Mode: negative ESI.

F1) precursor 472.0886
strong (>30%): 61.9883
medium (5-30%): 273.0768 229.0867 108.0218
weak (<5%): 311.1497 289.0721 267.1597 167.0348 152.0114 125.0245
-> Unassigned. CE 27.5.

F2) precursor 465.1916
strong (>30%): 465.1912 [C27H29O7- (precursor)] 165.0193 [C8H5O4-] 137.0244 [C7H5O3-] 125.0244 [C6H5O3-]
medium (5-30%): 367.1187 [C21H19O6- (C6H10O lost)] 341.1022 309.1495 [C20H21O3- (C7H8O4 lost)] 297.1492 [C19H21O3- (C8H8O4 lost)] 187.0766 [C12H11O2-] 179.0350 [C9H7O4-] 175.0763 [C11H11O2-] 173.0609 [C11H9O2-] 167.0349 [C8H7O4-] 164.0116 146.0374 135.0811 [C9H11O-] 123.0816 [C8H11O-] 122.0375 121.0297 [C7H5O2-] 93.0345 [C6H5O-] 83.0137 [C4H3O2-] 61.9883
weak (<5%): 421.2029 [C26H29O5- (CO2 lost)] 174.0321 159.0447 [C10H7O2-] 97.0298 [C5H5O2-] 95.0502 [C6H7O-] 57.0345 [C3H5O-]
-> The ion is C27H29O7-. CE 27.5.

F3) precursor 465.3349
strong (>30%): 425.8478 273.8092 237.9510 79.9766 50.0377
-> Unknown. CE 27.5.

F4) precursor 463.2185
strong (>30%): 463.2184 [C21H35O11- (precursor)] 183.1389 [C11H19O2-]
medium (5-30%): 253.0931 [C9H17O8-] 227.1287 [C12H19O4-] 184.1423 165.1284 [C11H17O-]
weak (<5%): 101.0244 71.0138 59.0138 [C2H3O2-]
-> Ion C21H35O11-, likely [M-H]- of C21H36O11; structure open. CE 27.5.

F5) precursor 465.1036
strong (>30%): 465.1052 [C21H21O12- (precursor)] 301.0353 [C15H9O7- (C6H12O5 lost)] 283.0247 257.0453 [C14H9O5-] 255.0297 178.9984 151.0036 125.0244 [C6H5O3-]
medium (5-30%): 339.0725 [C15H15O9- (C6H6O3 lost)] 311.0770 [C14H15O8- (C7H6O4 lost)] 284.0276 256.0336 229.0503 [C13H9O4-] 215.0349 [C12H7O4-] 211.0394 [C13H7O3-] 192.0065 167.0351 [C8H7O4-] 164.0113 153.0558 [C8H9O3-] 152.0116 [C7H4O4-•] 149.0243 [C8H5O3-] 123.0452 [C7H7O2-] 121.0295 [C7H5O2-] 107.0139 83.0139 [C4H3O2-] 65.0032 [C4HO-] 61.9883 59.0138 [C2H3O2-]
-> Ion C21H21O12-, likely [M-H]- of C21H22O12; structure open. CE 27.5.
Candidates for C21H22O12 [M-H]-, with the chance of each: 0.44 CC1OC(OC2(O)C(=O)c3c(O)cc(O)cc3OC2c2ccc(O)c(O)c2)C(O)C(O)C1O; 0.05 CC1OC(OC2C(=O)c3c(O)cc(O)cc3OC2c2cc(O)c(O)c(O)c2)C(O)C(O)C1O; 0.04 CC1OC(OC2(O)C(=O)c3c(O)cc(O)cc3OC2c2cc(O)cc(O)c2)C(O)C(O)C1O; 0.47 none of these

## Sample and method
Study organism: Saraca dives
Acquired on: Q Exactive
Study: Reference metabolome of Saraca dives, several tissues, redundant spectra removed
